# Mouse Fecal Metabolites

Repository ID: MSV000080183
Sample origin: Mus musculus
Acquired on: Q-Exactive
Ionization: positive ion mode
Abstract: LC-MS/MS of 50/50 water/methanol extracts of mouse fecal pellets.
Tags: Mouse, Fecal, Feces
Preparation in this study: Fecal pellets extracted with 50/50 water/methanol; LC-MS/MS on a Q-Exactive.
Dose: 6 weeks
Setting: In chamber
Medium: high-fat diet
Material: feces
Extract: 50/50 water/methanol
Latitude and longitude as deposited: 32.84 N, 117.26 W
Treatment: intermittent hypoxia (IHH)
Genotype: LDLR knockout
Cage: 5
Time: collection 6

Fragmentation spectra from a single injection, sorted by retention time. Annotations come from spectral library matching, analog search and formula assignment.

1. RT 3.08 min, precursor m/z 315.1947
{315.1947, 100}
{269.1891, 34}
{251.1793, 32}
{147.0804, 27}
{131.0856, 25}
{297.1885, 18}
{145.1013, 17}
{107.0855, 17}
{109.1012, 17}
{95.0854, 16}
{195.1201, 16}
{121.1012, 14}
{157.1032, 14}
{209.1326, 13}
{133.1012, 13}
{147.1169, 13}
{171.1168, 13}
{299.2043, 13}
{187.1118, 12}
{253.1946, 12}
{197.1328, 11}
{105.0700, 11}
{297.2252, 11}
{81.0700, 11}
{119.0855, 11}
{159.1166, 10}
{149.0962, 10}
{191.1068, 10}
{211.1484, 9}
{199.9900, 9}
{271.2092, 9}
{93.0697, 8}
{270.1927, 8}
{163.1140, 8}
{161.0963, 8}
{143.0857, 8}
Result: Composition C20H27O3+; not identified further.
Peaks: 315.1947 = precursor; 269.1891 = C19H25O+ loss of CH2O2; 253.1946 = C19H25+ loss of CH2O3; 251.1793 = C19H23+ loss of CH2O2 + H2O; 211.1484 = C16H19+ loss of C4H8O3; 209.1326 = C16H17+ loss of C4H10O3; 197.1328 = C15H17+ loss of C5H10O3; 191.1068 = C12H15O2+ loss of C8H12O; 187.1118 = C13H15O+ loss of C7H12O2; 171.1168 = C13H15+ loss of C7H12O3; 161.0963 = C11H13O+ loss of C9H14O2; 159.1166 = C12H15+ loss of C8H12O3; 149.0962 = C10H13O+ loss of C10H14O2; 147.1169 = C11H15+ loss of C9H12O3; 147.0804 = C10H11O+ loss of C10H16O2; 145.1013 = C11H13+ loss of C9H14O3; 143.0857 = C11H11+ loss of C9H16O3; 133.1012 = C10H13+ loss of C10H14O3; 131.0856 = C10H11+ loss of C10H16O3; 121.1012 = C9H13+ loss of C11H14O3; 119.0855 = C9H11+ loss of C11H16O3; 109.1012 = C8H13+; 107.0855 = C8H11+; 105.0700 = C8H9+; 95.0854 = C7H11+; 93.0697 = C7H9+; 81.0700 = C6H9+

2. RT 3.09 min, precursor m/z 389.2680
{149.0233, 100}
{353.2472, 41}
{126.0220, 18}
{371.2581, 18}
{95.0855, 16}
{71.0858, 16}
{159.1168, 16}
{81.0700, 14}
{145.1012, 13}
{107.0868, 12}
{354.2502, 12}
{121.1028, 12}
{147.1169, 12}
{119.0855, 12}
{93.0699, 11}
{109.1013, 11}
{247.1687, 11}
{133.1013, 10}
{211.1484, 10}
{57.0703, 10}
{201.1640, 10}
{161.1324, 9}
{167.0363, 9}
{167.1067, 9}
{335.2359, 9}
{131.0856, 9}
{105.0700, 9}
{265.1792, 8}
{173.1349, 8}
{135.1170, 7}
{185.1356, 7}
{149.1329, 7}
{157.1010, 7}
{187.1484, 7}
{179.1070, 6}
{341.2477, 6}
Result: Composition C24H37O4+; not identified further.
Peaks: 371.2581 = C24H35O3+ loss of H2O; 353.2472 = C24H33O2+ loss of 2 H2O; 341.2477 = C23H33O2+ loss of CH4O2; 335.2359 = C24H31O+ loss of 3 H2O; 265.1792 = C16H25O3+ loss of C8H12O; 247.1687 = C16H23O2+ loss of C8H14O2; 211.1484 = C16H19+ loss of C8H18O4; 201.1640 = C15H21+ loss of C9H16O4; 187.1484 = C14H19+; 179.1070 = C11H15O2+; 167.1067 = C10H15O2+; 161.1324 = C12H17+; 159.1168 = C12H15+; 157.1010 = C12H13+; 149.1329 = C11H17+; 149.0233 = C8H5O3+; 147.1169 = C11H15+; 145.1012 = C11H13+; 135.1170 = C10H15+; 133.1013 = C10H13+; 131.0856 = C10H11+; 119.0855 = C9H11+; 109.1013 = C8H13+; 105.0700 = C8H9+; 95.0855 = C7H11+; 93.0699 = C7H9+; 81.0700 = C6H9+; 71.0858 = C5H11+; 57.0703 = C4H9+

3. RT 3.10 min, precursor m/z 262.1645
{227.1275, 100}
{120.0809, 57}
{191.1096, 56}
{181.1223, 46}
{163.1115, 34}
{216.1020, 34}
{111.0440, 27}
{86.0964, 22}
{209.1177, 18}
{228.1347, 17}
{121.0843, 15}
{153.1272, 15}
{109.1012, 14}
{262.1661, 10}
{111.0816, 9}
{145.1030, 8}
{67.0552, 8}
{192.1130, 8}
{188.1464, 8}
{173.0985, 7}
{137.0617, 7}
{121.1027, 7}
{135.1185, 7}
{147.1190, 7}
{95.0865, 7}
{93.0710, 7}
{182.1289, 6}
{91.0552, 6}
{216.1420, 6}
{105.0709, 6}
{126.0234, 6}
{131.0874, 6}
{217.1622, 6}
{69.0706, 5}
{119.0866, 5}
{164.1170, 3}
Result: Composition C12H24NO5+; not identified further.
Peaks: 262.1661 = precursor; 227.1275 = C12H19O4+ loss of H2O + NH3; 209.1177 = C12H17O3+ loss of 2 H2O + NH3; 181.1223 = C11H17O2+ loss of CH7NO3; 163.1115 = C11H15O+ loss of CH9NO4; 153.1272 = C10H17O+ loss of C2H7NO4; 119.0866 = C9H11+ loss of C3H13NO5; 111.0816 = C7H11O+ loss of C5H13NO4; 111.0440 = C6H7O2+ loss of C6H17NO3; 109.1012 = C8H13+ loss of C4H11NO5; 105.0709 = C8H9+ loss of C4H15NO5; 95.0865 = C7H11+ loss of C5H13NO5; 93.0710 = C7H9+ loss of C5H15NO5; 91.0552 = C7H7+ loss of C5H17NO5; 69.0706 = C5H9+ loss of C7H15NO5; 67.0552 = C5H7+ loss of C7H17NO5

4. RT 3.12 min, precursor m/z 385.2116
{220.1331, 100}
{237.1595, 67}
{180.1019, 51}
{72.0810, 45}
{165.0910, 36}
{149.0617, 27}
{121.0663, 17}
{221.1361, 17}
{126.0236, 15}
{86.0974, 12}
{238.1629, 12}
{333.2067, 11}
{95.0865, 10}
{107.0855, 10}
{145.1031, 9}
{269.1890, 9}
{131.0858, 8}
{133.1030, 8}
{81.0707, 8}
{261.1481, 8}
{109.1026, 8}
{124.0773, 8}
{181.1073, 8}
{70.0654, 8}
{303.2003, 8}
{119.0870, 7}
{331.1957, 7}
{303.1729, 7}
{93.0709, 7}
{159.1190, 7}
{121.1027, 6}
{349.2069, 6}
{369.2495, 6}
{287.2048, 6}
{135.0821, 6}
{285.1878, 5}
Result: Composition C22H29N2O4+; not identified further.
Peaks: 269.1890 = C19H25O+ loss of C3H4N2O3; 261.1481 = C16H21O3+ loss of C6H8N2O; 237.1595 = C13H21N2O2+ loss of C9H8O2; 220.1331 = C13H18NO2+ loss of C9H11NO2; 180.1019 = C10H14NO2+; 165.0910 = C10H13O2+; 131.0858 = C10H11+; 107.0855 = C8H11+; 95.0865 = C7H11+; 93.0709 = C7H9+; 86.0974 = C5H12N+; 81.0707 = C6H9+; 72.0810 = C4H10N+; 70.0654 = C4H8N+

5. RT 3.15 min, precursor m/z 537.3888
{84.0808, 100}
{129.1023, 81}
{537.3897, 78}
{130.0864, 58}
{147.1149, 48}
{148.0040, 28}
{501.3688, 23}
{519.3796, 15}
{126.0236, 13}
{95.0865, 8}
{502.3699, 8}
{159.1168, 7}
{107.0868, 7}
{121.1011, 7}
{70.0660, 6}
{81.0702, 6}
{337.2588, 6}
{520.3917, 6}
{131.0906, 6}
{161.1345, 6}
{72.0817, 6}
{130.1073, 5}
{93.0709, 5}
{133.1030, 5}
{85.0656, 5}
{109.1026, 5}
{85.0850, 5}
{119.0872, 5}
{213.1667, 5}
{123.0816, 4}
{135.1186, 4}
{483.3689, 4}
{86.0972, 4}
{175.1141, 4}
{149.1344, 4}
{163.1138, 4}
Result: C30H53N2O6+; most likely C30H52N2O6 as [M+H]+. No structure assigned. Likely class: Steroids and steroid derivatives.
Peaks: 537.3897 = precursor; 519.3796 = C30H51N2O5+ loss of H2O; 501.3688 = C30H49N2O4+ loss of 2 H2O; 483.3689 = C28H51O6+ loss of C2H2N2; 337.2588 = C17H37O6+; 159.1168 = C12H15+; 130.0864 = C6H12NO2+; 129.1023 = C6H13N2O+; 123.0816 = C8H11O+; 121.1011 = C9H13+; 95.0865 = C7H11+; 93.0709 = C7H9+; 86.0972 = C5H12N+; 85.0656 = C5H9O+; 84.0808 = C5H10N+; 81.0702 = C6H9+; 72.0817 = C4H10N+; 70.0660 = C4H8N+
Structure candidates for C30H52N2O6 [M+H]+, most likely first: Lys-bMCA, CC(CCC(=O)NC(CCCCN)C(=O)O)C1CCC2C3C(O)C(O)C4CC(O)CCC4(C)C3CCC12C (in silico) (7%); Lys-CA, CC(CCC(=O)NC(CCCCN)C(=O)O)C1CCC2C3C(O)CC4CC(O)CCC4(C)C3CC(O)C12C (5%); something else (88%)

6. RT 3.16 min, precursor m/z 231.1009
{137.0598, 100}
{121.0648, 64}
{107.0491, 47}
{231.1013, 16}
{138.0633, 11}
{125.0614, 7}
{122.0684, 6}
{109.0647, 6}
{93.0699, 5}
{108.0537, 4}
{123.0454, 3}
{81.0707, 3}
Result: [M+H]+, C14H14O3, c1(CCc2ccc(O)cc2)cc(O)cc(O)c1, Dihydroresveratrol [level 2].
Peaks: 231.1013 = precursor; 137.0598 = C8H9O2+ from *CCc1cc(O)cc(O)c1; 121.0648 = C8H9O+ from *CCc1ccc(O)cc1; 109.0647 = C7H9O+ from *Cc1ccc(O)cc1; 107.0491 = C7H7O+ hydroxybenzyl; 93.0699 = C7H9+ loss of C7H6O3; 81.0707 = C6H9+ loss of C8H6O3

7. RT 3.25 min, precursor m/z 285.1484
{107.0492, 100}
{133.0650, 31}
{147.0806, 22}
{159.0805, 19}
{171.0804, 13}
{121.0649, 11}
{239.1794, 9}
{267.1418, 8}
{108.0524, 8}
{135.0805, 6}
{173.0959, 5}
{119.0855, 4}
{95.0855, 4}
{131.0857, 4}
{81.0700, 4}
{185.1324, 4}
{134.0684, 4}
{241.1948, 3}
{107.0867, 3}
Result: Composition C18H21O3+; not identified further.
Peaks: 173.0959 = C12H13O+ loss of C6H8O2; 171.0804 = C12H11O+ loss of C6H10O2; 159.0805 = C11H11O+ loss of C7H10O2; 147.0806 = C10H11O+ loss of C8H10O2; 135.0805 = C9H11O+ loss of C9H10O2; 133.0650 = C9H9O+ loss of C9H12O2; 131.0857 = C10H11+ loss of C8H10O3; 121.0649 = C8H9O+ loss of C10H12O2; 119.0855 = C9H11+ loss of C9H10O3; 107.0492 = C7H7O+ loss of C11H14O2; 95.0855 = C7H11+ loss of C11H10O3

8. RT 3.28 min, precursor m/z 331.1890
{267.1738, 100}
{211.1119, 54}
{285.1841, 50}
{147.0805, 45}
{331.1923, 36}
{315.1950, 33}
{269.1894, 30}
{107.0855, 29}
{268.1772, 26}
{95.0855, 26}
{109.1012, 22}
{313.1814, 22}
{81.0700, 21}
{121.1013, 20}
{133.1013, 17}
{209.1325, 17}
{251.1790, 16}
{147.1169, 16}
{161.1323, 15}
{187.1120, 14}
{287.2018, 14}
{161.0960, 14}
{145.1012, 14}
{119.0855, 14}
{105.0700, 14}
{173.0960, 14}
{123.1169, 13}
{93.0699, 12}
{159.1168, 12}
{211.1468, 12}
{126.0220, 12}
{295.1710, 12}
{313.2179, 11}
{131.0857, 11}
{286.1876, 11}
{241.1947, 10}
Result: Composition C20H27O4+; not identified further.
Peaks: 331.1923 = precursor; 313.1814 = C20H25O3+ loss of H2O; 295.1710 = C20H23O2+ loss of 2 H2O; 287.2018 = C19H27O2+ loss of CO2; 285.1841 = C19H25O2+ loss of CH2O2; 269.1894 = C19H25O+ loss of CH2O3; 267.1738 = C19H23O+ loss of CH2O2 + H2O; 251.1790 = C19H23+ loss of CH4O4; 241.1947 = C18H25+ loss of C2H2O4; 211.1468 = C16H19+ loss of C4H8O4; 211.1119 = C15H15O+ loss of C5H12O3; 209.1325 = C16H17+ loss of C4H10O4; 187.1120 = C13H15O+ loss of C7H12O3; 173.0960 = C12H13O+ loss of C8H14O3; 161.1323 = C12H17+ loss of C8H10O4; 161.0960 = C11H13O+ loss of C9H14O3; 159.1168 = C12H15+ loss of C8H12O4; 147.1169 = C11H15+ loss of C9H12O4; 147.0805 = C10H11O+ loss of C10H16O3; 145.1012 = C11H13+ loss of C9H14O4; 133.1013 = C10H13+ loss of C10H14O4; 131.0857 = C10H11+; 123.1169 = C9H15+; 121.1013 = C9H13+; 119.0855 = C9H11+; 109.1012 = C8H13+; 107.0855 = C8H11+; 105.0700 = C8H9+; 95.0855 = C7H11+; 93.0699 = C7H9+; 81.0700 = C6H9+

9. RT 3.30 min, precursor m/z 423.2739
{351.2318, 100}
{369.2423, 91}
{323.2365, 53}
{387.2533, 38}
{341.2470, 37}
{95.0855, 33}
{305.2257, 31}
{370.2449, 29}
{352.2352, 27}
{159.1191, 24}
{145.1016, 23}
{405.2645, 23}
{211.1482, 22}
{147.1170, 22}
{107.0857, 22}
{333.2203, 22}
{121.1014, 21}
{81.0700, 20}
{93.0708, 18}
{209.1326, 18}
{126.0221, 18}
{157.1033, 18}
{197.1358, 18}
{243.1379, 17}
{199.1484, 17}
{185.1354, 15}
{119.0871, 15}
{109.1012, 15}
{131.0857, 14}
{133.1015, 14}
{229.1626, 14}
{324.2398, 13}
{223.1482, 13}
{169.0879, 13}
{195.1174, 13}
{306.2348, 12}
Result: The ion is best explained as C24H39O6+.
Peaks: 405.2645 = C24H37O5+ loss of H2O; 387.2533 = C24H35O4+ loss of 2 H2O; 369.2423 = C24H33O3+ loss of 3 H2O; 351.2318 = C24H31O2+ loss of H8O4; 341.2470 = C23H33O2+ loss of CH6O4; 333.2203 = C24H29O+ loss of H10O5; 323.2365 = C23H31O+ loss of CH8O5; 306.2348 = C23H30+•; 305.2257 = C23H29+ loss of CH10O6; 223.1482 = C17H19+; 211.1482 = C16H19+; 209.1326 = C16H17+; 199.1484 = C15H19+; 195.1174 = C15H15+; 147.1170 = C11H15+; 145.1016 = C11H13+; 133.1015 = C10H13+; 131.0857 = C10H11+; 121.1014 = C9H13+; 109.1012 = C8H13+; 107.0857 = C8H11+; 95.0855 = C7H11+; 93.0708 = C7H9+; 81.0700 = C6H9+

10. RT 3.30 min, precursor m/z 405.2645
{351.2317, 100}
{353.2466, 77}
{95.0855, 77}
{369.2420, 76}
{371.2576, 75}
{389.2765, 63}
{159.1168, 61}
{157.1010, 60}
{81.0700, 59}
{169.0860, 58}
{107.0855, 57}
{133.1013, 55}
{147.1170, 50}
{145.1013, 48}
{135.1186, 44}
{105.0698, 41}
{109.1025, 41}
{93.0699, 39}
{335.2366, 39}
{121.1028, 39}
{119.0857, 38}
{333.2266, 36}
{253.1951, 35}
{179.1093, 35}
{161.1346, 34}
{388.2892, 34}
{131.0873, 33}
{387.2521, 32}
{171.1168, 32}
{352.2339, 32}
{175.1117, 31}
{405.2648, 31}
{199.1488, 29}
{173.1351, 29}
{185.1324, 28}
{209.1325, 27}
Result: Composition C24H37O5+; not identified further.
Peaks: 405.2648 = precursor; 387.2521 = C24H35O4+ loss of H2O; 369.2420 = C24H33O3+ loss of 2 H2O; 351.2317 = C24H31O2+ loss of 3 H2O; 253.1951 = C19H25+ loss of C5H12O5; 209.1325 = C16H17+ loss of C8H20O5; 199.1488 = C15H19+; 185.1324 = C14H17+; 175.1117 = C12H15O+; 171.1168 = C13H15+; 169.0860 = C9H13O3+; 159.1168 = C12H15+; 157.1010 = C12H13+; 147.1170 = C11H15+; 145.1013 = C11H13+; 133.1013 = C10H13+; 119.0857 = C9H11+; 107.0855 = C8H11+; 105.0698 = C8H9+; 95.0855 = C7H11+; 93.0699 = C7H9+; 81.0700 = C6H9+

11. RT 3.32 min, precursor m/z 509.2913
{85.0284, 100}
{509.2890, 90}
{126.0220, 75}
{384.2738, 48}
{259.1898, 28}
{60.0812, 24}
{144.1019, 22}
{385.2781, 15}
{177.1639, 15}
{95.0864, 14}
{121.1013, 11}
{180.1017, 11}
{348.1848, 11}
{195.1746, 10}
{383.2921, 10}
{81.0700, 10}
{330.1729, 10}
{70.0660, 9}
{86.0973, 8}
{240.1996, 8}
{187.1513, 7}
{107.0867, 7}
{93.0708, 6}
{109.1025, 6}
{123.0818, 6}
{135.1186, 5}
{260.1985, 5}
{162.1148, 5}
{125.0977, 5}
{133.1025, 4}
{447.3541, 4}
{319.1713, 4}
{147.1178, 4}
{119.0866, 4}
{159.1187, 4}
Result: C23H45N2O8S+; most likely C23H44N2O8S as [M+H]+. No structure assigned.
Peaks: 509.2890 = precursor; 384.2738 = C21H38NO5+ loss of C2H7NO3S; 383.2921 = C21H39N2O4+ loss of C2H6O4S; 348.1848 = C16H30NO5S+ loss of C7H15NO3; 330.1729 = C16H28NO4S+ loss of C7H17NO4; 259.1898 = C14H27O4+; 195.1746 = C13H23O+; 187.1513 = C11H23S+; 180.1017 = C10H14NO2+; 177.1639 = C13H21+; 147.1178 = C11H15+; 144.1019 = C7H14NO2+; 126.0220 = C2H8NO3S+; 121.1013 = C9H13+; 119.0866 = C9H11+; 107.0867 = C8H11+; 95.0864 = C7H11+; 93.0708 = C7H9+; 86.0973 = C5H12N+; 85.0284 = C4H5O2+; 81.0700 = C6H9+; 70.0660 = C4H8N+; 60.0812 = C3H10N+
Structure candidates for C23H44N2O8S [M+H]+, most likely first: C[N+](C)(C)CC(CC(=O)[O-])OC(=O)CCCCCCCCCCCCC(=O)NCCS(=O)(=O)O (in silico) (22%); something else (78%)

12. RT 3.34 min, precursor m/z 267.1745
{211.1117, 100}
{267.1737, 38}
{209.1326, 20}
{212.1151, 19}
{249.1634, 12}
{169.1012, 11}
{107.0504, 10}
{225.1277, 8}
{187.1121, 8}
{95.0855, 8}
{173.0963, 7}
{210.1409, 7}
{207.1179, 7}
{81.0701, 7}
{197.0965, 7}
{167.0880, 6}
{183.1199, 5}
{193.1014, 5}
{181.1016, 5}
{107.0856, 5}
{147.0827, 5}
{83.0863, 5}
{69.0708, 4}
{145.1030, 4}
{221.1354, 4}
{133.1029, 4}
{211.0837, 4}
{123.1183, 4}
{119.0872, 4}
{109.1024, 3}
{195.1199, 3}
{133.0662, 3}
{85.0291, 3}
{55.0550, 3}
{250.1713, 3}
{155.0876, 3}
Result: Composition C19H23O+; not identified further.
Peaks: 267.1737 = precursor; 249.1634 = C19H21+ loss of H2O; 225.1277 = C16H17O+ loss of C3H6; 211.1117 = C15H15O+ loss of C4H8; 209.1326 = C16H17+ loss of C3H6O; 207.1179 = C16H15+ loss of C3H8O; 197.0965 = C14H13O+ loss of C5H10; 193.1014 = C15H13+ loss of C4H10O; 187.1121 = C13H15O+ loss of C6H8; 181.1016 = C14H13+ loss of C5H10O; 173.0963 = C12H13O+ loss of C7H10; 169.1012 = C13H13+ loss of C6H10O; 107.0856 = C8H11+ loss of C11H12O; 95.0855 = C7H11+ loss of C12H12O; 83.0863 = C6H11+ loss of C13H12O; 81.0701 = C6H9+ loss of C13H14O; 69.0708 = C5H9+ loss of C14H14O
